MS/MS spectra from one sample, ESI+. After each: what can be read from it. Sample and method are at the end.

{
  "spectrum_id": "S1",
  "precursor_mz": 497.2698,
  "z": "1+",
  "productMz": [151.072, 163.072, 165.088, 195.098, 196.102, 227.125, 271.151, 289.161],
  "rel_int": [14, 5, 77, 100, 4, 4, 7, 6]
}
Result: No annotation. Elutes at 197 s.

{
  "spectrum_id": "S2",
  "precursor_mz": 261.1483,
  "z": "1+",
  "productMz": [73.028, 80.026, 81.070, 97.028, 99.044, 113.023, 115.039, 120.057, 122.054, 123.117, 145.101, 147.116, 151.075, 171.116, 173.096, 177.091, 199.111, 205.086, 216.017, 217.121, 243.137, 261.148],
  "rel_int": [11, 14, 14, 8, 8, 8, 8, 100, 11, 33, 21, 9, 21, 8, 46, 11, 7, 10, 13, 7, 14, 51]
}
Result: Best ion formula, uncertain: C16H21O3+. Confidence 0.83. Elutes at 198 s.
Fragment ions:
  73.028 C3H5O2+
  80.026 C5H4O+•
  81.070 C6H9+
  97.028 C5H5O2+
  99.044 C5H7O2+
  113.023 C5H5O3+
  115.039 C5H7O3+
  120.057 C8H8O+•
  123.117 C9H15+
  145.101 C11H13+
  147.116 C11H15+
  151.075 C9H11O2+
  171.116 C13H15+ loss of C3H6O3
  173.096 C12H13O+ loss of C4H8O2
  177.091 C11H13O2+ loss of C5H8O
  199.111 C14H15O+ loss of C2H6O2
  205.086 C12H13O3+ loss of C4H8
  217.121 C14H17O2+ loss of C2H4O
  243.137 C16H19O2+ loss of H2O
  261.148 C16H21O3+ precursor

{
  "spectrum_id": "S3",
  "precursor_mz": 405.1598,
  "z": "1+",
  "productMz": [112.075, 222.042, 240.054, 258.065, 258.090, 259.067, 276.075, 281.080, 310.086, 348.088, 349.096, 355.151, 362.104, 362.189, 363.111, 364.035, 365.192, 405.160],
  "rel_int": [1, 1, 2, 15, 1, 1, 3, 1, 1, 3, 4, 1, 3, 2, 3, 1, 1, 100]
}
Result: No annotation. Elutes at 199 s.

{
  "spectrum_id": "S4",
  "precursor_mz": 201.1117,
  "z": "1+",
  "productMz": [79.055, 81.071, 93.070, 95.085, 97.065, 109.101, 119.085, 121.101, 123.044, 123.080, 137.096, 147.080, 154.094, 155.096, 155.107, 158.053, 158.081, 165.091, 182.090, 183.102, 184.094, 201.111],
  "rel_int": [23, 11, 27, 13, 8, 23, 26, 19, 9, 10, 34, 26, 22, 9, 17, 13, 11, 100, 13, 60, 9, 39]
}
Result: Ion C10H17O4+, likely [M+H]+ of C10H16O4; structure open. Confidence 0.93. Elutes at 200 s.
Fragment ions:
  79.055 C6H7+
  81.071 C6H9+
  93.070 C7H9+
  95.085 C7H11+
  97.065 C6H9O+
  109.101 C8H13+ loss of C2H4O4
  119.085 C9H11+ loss of CH6O4
  121.101 C9H13+ loss of CH4O4
  123.044 C7H7O2+ loss of C3H10O2
  123.080 C8H11O+ loss of C2H6O3
  137.096 C9H13O+ loss of CH2O2 + H2O
  147.080 C10H11O+ loss of 3 H2O
  155.107 C9H15O2+ loss of CH2O2
  165.091 C10H13O2+ loss of 2 H2O
  183.102 C10H15O3+ loss of H2O
  201.111 C10H17O4+ precursor

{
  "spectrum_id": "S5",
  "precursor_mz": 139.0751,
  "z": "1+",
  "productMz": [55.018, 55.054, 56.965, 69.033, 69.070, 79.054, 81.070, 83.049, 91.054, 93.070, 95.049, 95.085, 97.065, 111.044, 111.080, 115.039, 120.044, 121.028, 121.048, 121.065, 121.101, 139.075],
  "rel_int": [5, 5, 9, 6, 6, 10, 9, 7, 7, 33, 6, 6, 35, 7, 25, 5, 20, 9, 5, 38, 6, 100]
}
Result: The ion is C8H11O2+. Confidence 1.00. Elutes at 204 s.
Fragment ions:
  55.018 C3H3O+ loss of C5H8O
  55.054 C4H7+ loss of C4H4O2
  69.033 C4H5O+ loss of C4H6O
  69.070 C5H9+ loss of C3H2O2
  79.054 C6H7+ loss of C2H4O2
  81.070 C6H9+ loss of C2H2O2
  83.049 C5H7O+ loss of C3H4O
  91.054 C7H7+ loss of CH4O2
  93.070 C7H9+ loss of CH2O2
  95.049 C6H7O+ loss of C2H4O
  95.085 C7H11+ loss of CO2
  97.065 C6H9O+ loss of C2H2O
  111.044 C6H7O2+ loss of C2H4
  111.080 C7H11O+ loss of CO
  121.065 C8H9O+ loss of H2O
  139.075 C8H11O2+ precursor

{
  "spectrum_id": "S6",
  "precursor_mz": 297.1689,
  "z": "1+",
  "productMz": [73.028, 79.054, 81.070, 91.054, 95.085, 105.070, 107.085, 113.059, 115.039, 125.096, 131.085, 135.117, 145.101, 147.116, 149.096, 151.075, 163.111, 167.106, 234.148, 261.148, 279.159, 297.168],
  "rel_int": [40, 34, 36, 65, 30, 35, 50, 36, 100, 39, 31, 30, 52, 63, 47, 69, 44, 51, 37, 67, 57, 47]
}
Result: The ion is C16H25O5+. Confidence 0.95. Elutes at 205 s.
Fragment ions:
  73.028 C3H5O2+
  79.054 C6H7+
  81.070 C6H9+
  91.054 C7H7+
  95.085 C7H11+
  105.070 C8H9+
  107.085 C8H11+
  113.059 C6H9O2+
  115.039 C5H7O3+
  125.096 C8H13O+
  131.085 C10H11+
  135.117 C10H15+
  145.101 C11H13+
  147.116 C11H15+
  149.096 C10H13O+
  151.075 C9H11O2+
  163.111 C11H15O+
  167.106 C10H15O2+
  261.148 C16H21O3+ loss of 2 H2O
  279.159 C16H23O4+ loss of H2O
  297.168 C16H25O5+ precursor

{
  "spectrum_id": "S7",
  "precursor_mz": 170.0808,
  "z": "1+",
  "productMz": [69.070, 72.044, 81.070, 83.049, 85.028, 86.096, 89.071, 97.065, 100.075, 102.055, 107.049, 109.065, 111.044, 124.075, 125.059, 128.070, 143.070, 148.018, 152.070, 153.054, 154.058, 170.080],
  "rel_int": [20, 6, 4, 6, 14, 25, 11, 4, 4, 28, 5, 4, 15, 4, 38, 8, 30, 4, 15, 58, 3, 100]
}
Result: The ion is C8H12NO3+. Confidence 1.00. Elutes at 206 s.
Fragment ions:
  69.070 C5H9+
  72.044 C3H6NO+ loss of C5H6O2
  81.070 C6H9+ loss of C2H3NO3
  83.049 C5H7O+ loss of C3H5NO2
  85.028 C4H5O2+ loss of C4H7NO
  86.096 C5H12N+ loss of C3O3
  97.065 C6H9O+ loss of C2H3NO2
  100.075 C5H10NO+ loss of C3H2O2
  102.055 C4H8NO2+ loss of C4H4O
  107.049 C7H7O+ loss of CH5NO2
  109.065 C7H9O+ loss of CH3NO2
  111.044 C6H7O2+ loss of C2H5NO
  124.075 C7H10NO+ loss of CH2O2
  125.059 C7H9O2+ loss of CH3NO
  128.070 C6H10NO2+ loss of C2H2O
  143.070 C7H11O3+ loss of HCN
  152.070 C8H10NO2+ loss of H2O
  153.054 C8H9O3+ loss of NH3
  170.080 C8H12NO3+ precursor

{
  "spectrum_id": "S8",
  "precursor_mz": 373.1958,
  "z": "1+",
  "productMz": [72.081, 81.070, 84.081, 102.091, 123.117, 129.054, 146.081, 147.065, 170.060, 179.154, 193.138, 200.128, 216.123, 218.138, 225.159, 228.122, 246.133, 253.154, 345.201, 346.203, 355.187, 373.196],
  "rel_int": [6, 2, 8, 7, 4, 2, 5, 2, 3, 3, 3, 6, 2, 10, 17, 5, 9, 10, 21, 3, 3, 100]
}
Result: The ion is C17H29N2O7+. Confidence 0.93. Elutes at 207 s.
Fragment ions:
  72.081 C4H10N+
  81.070 C6H9+
  84.081 C5H10N+
  102.091 C5H12NO+
  123.117 C9H15+
  129.054 C6H9O3+
  146.081 C6H12NO3+
  147.065 C6H11O4+
  170.060 C11H8NO+
  179.154 C11H19N2+
  200.128 C10H18NO3+
  216.123 C10H18NO4+
  218.138 C10H20NO4+
  225.159 C12H21N2O2+
  228.122 C11H18NO4+
  246.133 C11H20NO5+
  253.154 C13H21N2O3+
  345.201 C16H29N2O6+ loss of CO
  373.196 C17H29N2O7+ precursor

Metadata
Species: Alternaria
Acquired on: Q Exactive
Preparation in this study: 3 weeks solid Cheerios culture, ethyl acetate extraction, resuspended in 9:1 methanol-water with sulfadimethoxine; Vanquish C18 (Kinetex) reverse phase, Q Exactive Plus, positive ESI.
Extract: ethyl acetate
Material: fungal culture extract
Method: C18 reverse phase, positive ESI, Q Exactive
Time: 3 weeks
Project: Chemical and Genetic Fungal Diversity
Repository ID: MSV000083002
